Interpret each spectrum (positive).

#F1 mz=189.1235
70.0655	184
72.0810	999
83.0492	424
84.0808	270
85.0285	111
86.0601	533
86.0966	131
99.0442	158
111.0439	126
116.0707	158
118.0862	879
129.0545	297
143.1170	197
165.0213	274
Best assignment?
C8H17N2O3+; most likely C8H16N2O3 as [M+H]+. No structure assigned. (p = 0.82). Retention 1.7 min.
Peaks:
  70.0655 = C4H8N+
  72.0810 = C4H10N+
  83.0492 = C5H7O+
  84.0808 = C5H10N+
  85.0285 = C4H5O2+
  86.0601 = C4H8NO+
  86.0966 = C5H12N+
  99.0442 = C5H7O2+
  111.0439 = C6H7O2+
  116.0707 = C5H10NO2+
  118.0862 = C5H12NO2+
  129.0545 = C6H9O3+
  143.1170 = C7H15N2O+

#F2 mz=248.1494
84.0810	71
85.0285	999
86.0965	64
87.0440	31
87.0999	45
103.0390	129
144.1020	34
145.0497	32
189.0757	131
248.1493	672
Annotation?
Fragments are those of a acylcarnitine. Mass fits CAR 4:0;O, C11H21NO5, as [M+H]+. Retention 1.7 min.
Peaks:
  84.0810 = C5H10N+
  85.0285 = C4H5O2+
  86.0965 = C5H12N+
  103.0390 = C4H7O3+
  189.0757 = C8H13O5+
  248.1493 = C11H22NO5+ (precursor)

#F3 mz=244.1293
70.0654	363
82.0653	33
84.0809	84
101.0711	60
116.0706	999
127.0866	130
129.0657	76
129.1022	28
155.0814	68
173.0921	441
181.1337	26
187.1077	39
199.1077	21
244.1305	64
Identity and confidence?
C10H18N3O4+; most likely C10H17N3O4 as [M+H]+. No structure assigned. (p = 0.99). Retention 1.7 min.
Chance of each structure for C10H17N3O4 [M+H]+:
  alanylglycyl-proline, CC(N)C(=O)NCC(=O)N1CCCC1C(=O)O 0.49
  CC(N)C(=O)NCC(=O)OC(=O)C1CCCN1 0.03
  CC(N)C(=O)N(CC(=O)O)C(=O)C1CCCN1 0.03
  other 0.45
Peaks:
  70.0654 = C4H8N+
  84.0809 = C5H10N+
  101.0711 = C4H9N2O+
  116.0706 = C5H10NO2+
  127.0866 = C6H11N2O+
  129.0657 = C5H9N2O2+
  155.0814 = C7H11N2O2+
  173.0921 = C7H13N2O3+
  244.1305 = C10H18N3O4+ (precursor)

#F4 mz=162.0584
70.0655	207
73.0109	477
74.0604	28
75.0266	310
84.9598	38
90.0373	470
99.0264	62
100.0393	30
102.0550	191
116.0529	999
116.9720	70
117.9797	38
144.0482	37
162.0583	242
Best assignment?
Ion formula C6H12NO2S+; adduct and structure open. (p = 0.99). Retention 1.8 min.
Chance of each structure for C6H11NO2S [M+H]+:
  2-methyl-1,3-thiazinane-4-carboxylic acid, CC1NC(C(=O)O)CCS1 0.07
  2-(ethenylamino)-4-sulfanylbutanoic acid, C=CNC(CCS)C(=O)O 0.06
  O=C1SCCC1NCCO (in silico) 0.05
  other 0.82
Peaks:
  70.0655 = C4H8N+
  73.0109 = C3H5S+
  75.0266 = C3H7S+
  90.0373 = C3H8NS+
  99.0264 = C5H7S+
  102.0550 = C4H8NO2+
  116.0529 = C5H10NS+
  162.0583 = C6H12NO2S+ (precursor)

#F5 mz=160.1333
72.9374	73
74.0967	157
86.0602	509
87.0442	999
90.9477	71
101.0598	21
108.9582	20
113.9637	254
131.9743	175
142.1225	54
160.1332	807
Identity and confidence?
Ion formula C8H18NO2+; adduct and structure open. (p = 1.00). Retention 1.8 min.
Peaks:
  74.0967 = C4H12N+
  86.0602 = C4H8NO+
  87.0442 = C4H7O2+
  142.1225 = C8H16NO+
  160.1332 = C8H18NO2+ (precursor)

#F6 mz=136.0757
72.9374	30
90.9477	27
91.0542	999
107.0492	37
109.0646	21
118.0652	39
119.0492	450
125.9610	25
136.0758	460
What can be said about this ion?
Ion formula C8H10NO+; adduct and structure open. (p = 1.00). Retention 1.9 min.
Peaks:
  91.0542 = C7H7+
  119.0492 = C8H7O+
  136.0758 = C8H10NO+ (precursor)

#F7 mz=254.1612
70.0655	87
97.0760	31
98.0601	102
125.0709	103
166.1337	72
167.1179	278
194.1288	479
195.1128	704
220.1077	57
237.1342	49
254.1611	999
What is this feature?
Ion formula C11H20N5O2+; adduct and structure open. Likely class: Carboxylic acids and derivatives. (p = 1.00). Retention 1.9 min.
Peaks:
  70.0655 = C4H8N+
  97.0760 = C5H9N2+
  98.0601 = C5H8NO+
  125.0709 = C6H9N2O+
  166.1337 = C9H16N3+
  167.1179 = C9H15N2O+
  194.1288 = C10H16N3O+
  195.1128 = C10H15N2O2+
  237.1342 = C11H17N4O2+
  254.1611 = C11H20N5O2+ (precursor)

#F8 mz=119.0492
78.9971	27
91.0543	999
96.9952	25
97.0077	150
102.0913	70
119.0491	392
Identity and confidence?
Ion formula C8H7O+; adduct and structure open. Another ion of the same compound would help confirm this. (p = 0.97). Retention 1.9 min.
Peaks:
  91.0543 = C7H7+
  119.0491 = C8H7O+ (precursor)

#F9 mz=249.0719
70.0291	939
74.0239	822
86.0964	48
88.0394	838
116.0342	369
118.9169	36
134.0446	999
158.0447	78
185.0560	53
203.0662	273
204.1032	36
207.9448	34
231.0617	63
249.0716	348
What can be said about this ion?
Level 3: C8H12N2O7 | [M+H]+ | Aspartyl-Aspartate or isomer | NC(CC(=O)O)C(=O)NC(CC(=O)O)C(=O)O. Compound class: Carboxylic acids and derivatives. Retention 1.9 min.
Peaks:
  70.0291 = C3H4NO+
  74.0239 = C2H4NO2+
  88.0394 = C3H6NO2+
  116.0342 = C4H6NO3+
  134.0446 = C4H8NO4+
  158.0447 = C6H8NO4+
  185.0560 = C7H9N2O4+
  203.0662 = C7H11N2O5+
  231.0617 = C8H11N2O6+
  249.0716 = C8H13N2O7+ (precursor)

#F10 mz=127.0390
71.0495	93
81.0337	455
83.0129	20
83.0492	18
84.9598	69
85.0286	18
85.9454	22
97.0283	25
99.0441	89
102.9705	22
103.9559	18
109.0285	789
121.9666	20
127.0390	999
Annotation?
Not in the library, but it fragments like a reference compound (Cc1cc(O)c(C)o1) offset by +13.9793 = +O -H2. 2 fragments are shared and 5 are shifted. So [M+H]+ of C6H6O3. Likely change: CH2 oxidized to a carbonyl. The scaffold is a hypothesis. Retention 2.0 min.
Peaks:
  71.0495 = C4H7O+
  81.0337 = C5H5O+
  83.0129 = C4H3O2+
  85.0286 = C4H5O2+
  99.0441 = C5H7O2+
  109.0285 = C6H5O2+
  127.0390 = C6H7O3+ (precursor)

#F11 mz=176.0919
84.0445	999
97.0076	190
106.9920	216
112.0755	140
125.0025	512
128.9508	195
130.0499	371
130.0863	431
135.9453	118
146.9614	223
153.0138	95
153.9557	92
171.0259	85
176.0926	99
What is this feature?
C7H14NO4+; most likely C7H13NO4 as [M+H]+. No structure assigned. Likely class: Carboxylic acids and derivatives. (p = 0.99). Retention 2.0 min.
Chance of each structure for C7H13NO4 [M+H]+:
  Poly(gamma-ethyl L-glutamate), CCOC(=O)CCC(N)C(=O)O 0.39
  dimethyl 2-aminopentanedioate, COC(=O)CCC(N)C(=O)OC 0.13
  other 0.48
Peaks:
  84.0445 = C4H6NO+
  112.0755 = C6H10NO+
  130.0499 = C5H8NO3+
  130.0863 = C6H12NO2+
  176.0926 = C7H14NO4+ (precursor)

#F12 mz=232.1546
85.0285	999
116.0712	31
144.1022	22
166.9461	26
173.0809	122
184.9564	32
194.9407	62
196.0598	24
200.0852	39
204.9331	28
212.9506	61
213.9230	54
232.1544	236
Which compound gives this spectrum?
Fragments are those of a acylcarnitine. Mass fits CAR 4:0, C11H21NO4, as [M+H]+. Retention 2.0 min.
Peaks:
  85.0285 = C4H5O2+
  173.0809 = C8H13O4+
  232.1544 = C11H22NO4+ (precursor)

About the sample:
Organisms in the study include: Penicillium, Ampelomyces
Acquired on: Q Exactive
Time: 1 week
Method: Q Exactive, Scherzo column
Material: fungal mycelium culture extract
Dataset: Fungal symbiont annotation validation
